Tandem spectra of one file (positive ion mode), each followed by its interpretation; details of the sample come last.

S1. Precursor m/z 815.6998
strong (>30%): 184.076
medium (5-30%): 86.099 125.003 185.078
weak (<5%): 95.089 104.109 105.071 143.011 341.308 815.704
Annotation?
Level 3: SM 42:1;O2 | C47H95N2O6P | [M+H]+. Sum composition; the individual chains are not resolved. RT = 295 s

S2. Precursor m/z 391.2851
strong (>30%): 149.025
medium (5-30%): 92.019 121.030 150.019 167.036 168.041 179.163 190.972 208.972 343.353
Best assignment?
Likely formula C24H38O4 ([M+H]+, ion C24H39O4+). Likely class: Benzene and substituted derivatives. (p = 0.95). RT = 308 s.
Peak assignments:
- 121.030: C7H5O2+
- 149.025: C8H5O3+
- 167.036: C8H7O4+

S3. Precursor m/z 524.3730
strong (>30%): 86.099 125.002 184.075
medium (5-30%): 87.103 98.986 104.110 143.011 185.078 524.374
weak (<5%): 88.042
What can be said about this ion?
The ion is C26H55NO7P+. (p = 1.00). RT = 157 s.
Peak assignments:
- 98.986: H4O4P+
- 524.374: C26H55NO7P+ precursor

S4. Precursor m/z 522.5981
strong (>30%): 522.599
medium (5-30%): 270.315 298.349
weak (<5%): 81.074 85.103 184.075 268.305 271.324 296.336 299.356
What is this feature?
The ion is C36H76N+. Likely class: Organonitrogen compounds. (p = 0.97). RT = 335 s.
Peak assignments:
- 85.103: C6H13+
- 270.315: C18H40N+
- 298.349: C20H44N+
- 522.599: C36H76N+ precursor

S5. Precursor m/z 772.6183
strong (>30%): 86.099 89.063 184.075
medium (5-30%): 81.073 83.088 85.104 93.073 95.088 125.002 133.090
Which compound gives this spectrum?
ether phosphatidylcholine; PC O-36:2; C44H86NO7P; [M+H]+. RT = 270 s

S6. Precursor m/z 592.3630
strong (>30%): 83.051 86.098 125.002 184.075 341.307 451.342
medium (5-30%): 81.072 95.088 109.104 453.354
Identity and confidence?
The ion is C29H55NO9P+. (p = 0.93). RT = 194 s.
Peak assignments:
- 81.072: C6H9+
- 83.051: C5H7O+
- 86.098: C5H12N+
- 125.002: C2H6O4P+
- 341.307: C21H41O3+
- 451.342: C27H47O5+ (loss of C2H8NO4P)

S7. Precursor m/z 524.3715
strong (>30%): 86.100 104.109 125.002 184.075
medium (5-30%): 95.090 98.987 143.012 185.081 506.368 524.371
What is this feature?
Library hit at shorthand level: LPC 18:0 | C26H54NO7P | [M+H]+. Alternative with the same formula: LPC 18:0 or its isomer PC O-18:0. RT = 158 s

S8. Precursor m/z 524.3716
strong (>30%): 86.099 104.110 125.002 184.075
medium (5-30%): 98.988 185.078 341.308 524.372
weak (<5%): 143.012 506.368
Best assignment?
LPC 18:0, C26H54NO7P, [M+H]+ (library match). RT = 161 s.
Peak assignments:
- 125.002: C2H6O4P+
- 341.308: C21H41O3+ (loss of C5H14NO4P)

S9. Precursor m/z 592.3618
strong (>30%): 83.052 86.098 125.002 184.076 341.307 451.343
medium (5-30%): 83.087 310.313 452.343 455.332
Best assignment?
The ion is C29H55NO9P+. (p = 0.93). RT = 193 s.
Peak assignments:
- 83.087: C6H11+
- 86.098: C5H12N+
- 125.002: C2H6O4P+
- 184.076: C12H10NO+
- 310.313: C20H40NO+
- 341.307: C21H41O3+
- 451.343: C27H47O5+ (loss of C2H8NO4P)

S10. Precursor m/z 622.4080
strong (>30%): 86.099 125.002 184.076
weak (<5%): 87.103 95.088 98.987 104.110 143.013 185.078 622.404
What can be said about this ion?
Likely formula C31H61NO9P ([M]+, ion C31H61NO9P+). Likely class: Glycerophospholipids. (p = 0.95). RT = 190 s

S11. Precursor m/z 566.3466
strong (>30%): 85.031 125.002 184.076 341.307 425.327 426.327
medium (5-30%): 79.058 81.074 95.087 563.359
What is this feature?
The ion is C27H53NO9P+. (p = 0.95). RT = 173 s.
Peak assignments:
- 95.087: C7H11+
- 184.076: C12H10NO+
- 341.307: C21H41O3+
- 425.327: C25H45O5+ (loss of C2H8NO4P)

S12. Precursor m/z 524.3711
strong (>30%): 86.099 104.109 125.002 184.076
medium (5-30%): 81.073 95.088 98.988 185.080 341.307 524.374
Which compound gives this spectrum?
The ion is C26H55NO7P+. Likely class: Glycerophospholipids. (p = 1.00). RT = 200 s.
Peak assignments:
- 104.109: C5H14NO+
- 341.307: C21H41O3+ (loss of C5H14NO4P)
- 524.374: C26H55NO7P+ precursor

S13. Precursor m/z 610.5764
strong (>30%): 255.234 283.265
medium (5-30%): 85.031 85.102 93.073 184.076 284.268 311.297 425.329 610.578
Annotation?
The ion is C38H76NO4+. (p = 0.95). RT = 316 s.
Peak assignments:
- 85.102: C6H13+
- 255.234: C16H31O2+
- 283.265: C18H35O2+
- 311.297: C20H39O2+
- 610.578: C38H76NO4+ precursor

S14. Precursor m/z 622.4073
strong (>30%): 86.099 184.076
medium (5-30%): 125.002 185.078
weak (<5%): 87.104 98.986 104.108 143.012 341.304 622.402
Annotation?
Likely formula C31H61NO9P ([M]+, ion C31H61NO9P+). (p = 0.95). RT = 170 s

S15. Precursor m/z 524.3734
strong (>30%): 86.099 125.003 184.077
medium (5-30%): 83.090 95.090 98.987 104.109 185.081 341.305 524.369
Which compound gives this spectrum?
The ion is C26H55NO7P+. Likely class: Glycerophospholipids. (p = 1.00). RT = 202 s.
Peak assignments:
- 104.109: C5H14NO+
- 184.077: C12H10NO+
- 341.305: C21H41O3+ (loss of C5H14NO4P)
- 524.369: C26H55NO7P+ precursor

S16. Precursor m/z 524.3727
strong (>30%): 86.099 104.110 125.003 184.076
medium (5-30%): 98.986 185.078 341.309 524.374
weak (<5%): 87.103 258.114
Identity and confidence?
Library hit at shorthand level: LPC 18:0 | C26H54NO7P | [M+H]+. The isomer LPC 18:0 or its isomer PC O-18:0 fits about as well. RT = 159 s.
Peak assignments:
- 184.076: C12H10NO+
- 524.374: C26H55NO7P+ precursor

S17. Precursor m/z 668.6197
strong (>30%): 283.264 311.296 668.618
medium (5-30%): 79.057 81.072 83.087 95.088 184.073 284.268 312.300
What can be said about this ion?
Ion formula probably C41H82NO5+. RT = 328 s.
Peak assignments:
- 83.087: C6H11+
- 283.264: C18H35O2+
- 311.296: C20H39O2+
- 668.618: C41H82NO5+ precursor

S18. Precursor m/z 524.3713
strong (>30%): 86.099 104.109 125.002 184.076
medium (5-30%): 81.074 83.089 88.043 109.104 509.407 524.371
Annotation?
The ion is C26H55NO7P+. (p = 1.00). RT = 198 s.
Peak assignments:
- 104.109: C5H14NO+
- 524.371: C26H55NO7P+ precursor

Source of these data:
The study covers: Mus musculus, Leishmania major
Mass spectrometer: maXis
Preparation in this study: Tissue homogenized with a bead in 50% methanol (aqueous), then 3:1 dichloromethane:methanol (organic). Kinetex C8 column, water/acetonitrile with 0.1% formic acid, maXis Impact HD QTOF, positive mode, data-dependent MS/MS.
Study: Molecular changes associated with cutaneous leishmaniasis
